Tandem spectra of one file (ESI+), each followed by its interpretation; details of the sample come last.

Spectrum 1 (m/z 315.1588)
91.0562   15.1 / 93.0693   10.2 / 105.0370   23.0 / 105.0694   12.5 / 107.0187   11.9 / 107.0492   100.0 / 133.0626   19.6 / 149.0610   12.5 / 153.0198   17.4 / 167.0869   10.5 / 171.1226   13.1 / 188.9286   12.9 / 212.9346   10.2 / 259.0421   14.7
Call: Ion formula C19H23O4+; adduct and structure open. Estimated probability 0.93. RT = 148 s

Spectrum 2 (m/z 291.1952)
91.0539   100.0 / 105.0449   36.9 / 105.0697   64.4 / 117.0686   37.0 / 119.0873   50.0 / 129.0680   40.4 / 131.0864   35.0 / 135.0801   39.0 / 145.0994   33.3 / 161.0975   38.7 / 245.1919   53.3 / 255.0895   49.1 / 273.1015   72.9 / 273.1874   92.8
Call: Ion formula C18H27O3+; adduct and structure open. Estimated probability 0.99. RT = 187 s

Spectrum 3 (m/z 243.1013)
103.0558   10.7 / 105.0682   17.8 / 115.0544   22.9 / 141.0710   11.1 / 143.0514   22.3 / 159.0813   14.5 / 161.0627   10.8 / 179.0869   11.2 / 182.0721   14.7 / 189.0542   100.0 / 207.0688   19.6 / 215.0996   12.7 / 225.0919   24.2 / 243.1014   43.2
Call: Ion formula C15H15O3+; adduct and structure open. Estimated probability 0.99. RT = 219 s

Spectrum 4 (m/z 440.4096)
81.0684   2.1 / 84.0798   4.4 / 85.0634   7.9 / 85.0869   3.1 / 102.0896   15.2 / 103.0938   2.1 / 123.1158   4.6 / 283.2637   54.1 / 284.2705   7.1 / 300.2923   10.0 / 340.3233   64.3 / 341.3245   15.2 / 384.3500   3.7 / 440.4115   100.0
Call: Likely formula C27H53NO3 ([M+H]+, ion C27H54NO3+). Estimated probability 0.94. RT = 243 s.
Possible structures for C27H53NO3 [M+H]+ (probability): CCCCCCCCCCCCCCCC(=O)OCCN1C(C)(C)CC(O)CC1(C)C (in silico) (20%) | something else (80%)

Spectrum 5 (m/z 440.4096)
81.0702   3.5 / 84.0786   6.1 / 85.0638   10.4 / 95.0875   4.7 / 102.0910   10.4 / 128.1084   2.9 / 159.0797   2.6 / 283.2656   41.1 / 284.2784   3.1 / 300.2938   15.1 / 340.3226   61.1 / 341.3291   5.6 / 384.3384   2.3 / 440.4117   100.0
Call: Likely formula C27H53NO3 ([M+H]+, ion C27H54NO3+). Estimated probability 0.94. RT = 245 s.
Possible structures for C27H53NO3 [M+H]+ (probability): CCCCCCCCCCCCCCCC(=O)OCCN1C(C)(C)CC(O)CC1(C)C (in silico) (20%) | something else (80%)

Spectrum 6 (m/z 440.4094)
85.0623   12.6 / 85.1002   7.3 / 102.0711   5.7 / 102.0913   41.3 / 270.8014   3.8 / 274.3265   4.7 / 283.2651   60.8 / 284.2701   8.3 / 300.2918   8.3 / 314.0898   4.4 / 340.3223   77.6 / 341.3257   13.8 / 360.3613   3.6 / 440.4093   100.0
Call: Likely formula C27H53NO3 ([M+H]+, ion C27H54NO3+). Class: Fatty Acyls. Estimated probability 0.92. RT = 246 s.
Possible structures for C27H53NO3 [M+H]+ (probability): CCCCCCCCCCCCCCCC(=O)OCCN1C(C)(C)CC(O)CC1(C)C (in silico) (21%) | something else (79%)

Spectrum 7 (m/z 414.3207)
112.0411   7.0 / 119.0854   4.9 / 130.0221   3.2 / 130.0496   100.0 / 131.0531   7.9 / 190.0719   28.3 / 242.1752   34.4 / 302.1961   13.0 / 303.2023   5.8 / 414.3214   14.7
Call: Likely formula C23H43NO5 ([M+H]+, ion C23H44NO5+). Estimated probability 0.93. RT = 293 s

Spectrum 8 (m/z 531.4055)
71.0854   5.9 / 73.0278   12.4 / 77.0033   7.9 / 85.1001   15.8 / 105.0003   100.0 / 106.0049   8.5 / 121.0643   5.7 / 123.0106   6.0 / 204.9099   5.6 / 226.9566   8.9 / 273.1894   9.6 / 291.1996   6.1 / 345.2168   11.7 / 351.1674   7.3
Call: Likely formula C30H58O5S ([M+H]+, ion C30H59O5S+). Estimated probability 0.92. RT = 350 s.
Possible structures for C30H58O5S [M+H]+ (probability): Didodecyl 3,3'-sulphinylbispropionate, CCCCCCCCCCCCOC(=O)CC[S+]([O-])CCC(=O)OCCCCCCCCCCCC (30%) | CCCCCCCCCCCCOC(=O)CCSCCC(=O)OCCCCCCC(O)CCCCC (4%) | CCCCCCCCCCCCOC(=O)CCSCC(O)C(=O)OCCCCCCCCCCCC (3%) | CCCCCCCCCCCCOC(=O)CCSCCC(=O)OCCCCCCCCCCCCO (in silico) (3%) | something else (60%)

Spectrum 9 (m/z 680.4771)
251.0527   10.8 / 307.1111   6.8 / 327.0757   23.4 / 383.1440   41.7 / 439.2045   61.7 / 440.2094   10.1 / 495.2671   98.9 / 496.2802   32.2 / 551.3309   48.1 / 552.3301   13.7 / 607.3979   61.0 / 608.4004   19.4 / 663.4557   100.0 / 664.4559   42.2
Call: Ion formula C42H67NO4P+; adduct and structure open. Class: Organic phosphoric acids and derivatives. Estimated probability 0.94. RT = 415 s

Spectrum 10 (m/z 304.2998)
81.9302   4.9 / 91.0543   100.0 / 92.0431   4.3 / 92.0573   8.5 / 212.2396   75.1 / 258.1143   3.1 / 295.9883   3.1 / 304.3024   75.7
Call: Benzododecinium, CCCCCCCCCCCC[N+](C)(C)Cc1ccccc1 or a close isomer (C21H38N, [M]+). Class: Benzene and substituted derivatives. Estimated probability 0.96. RT = 463 s.
Possible structures for C21H38N [M]+ (probability): Benzododecinium, CCCCCCCCCCCC[N+](C)(C)Cc1ccccc1 (48%) | something else (52%)

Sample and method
Instrument: Maxis II HD Bruker q-TOF
Study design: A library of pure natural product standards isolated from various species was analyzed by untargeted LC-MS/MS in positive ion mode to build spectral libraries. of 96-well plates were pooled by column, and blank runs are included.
Run type: standard
Project: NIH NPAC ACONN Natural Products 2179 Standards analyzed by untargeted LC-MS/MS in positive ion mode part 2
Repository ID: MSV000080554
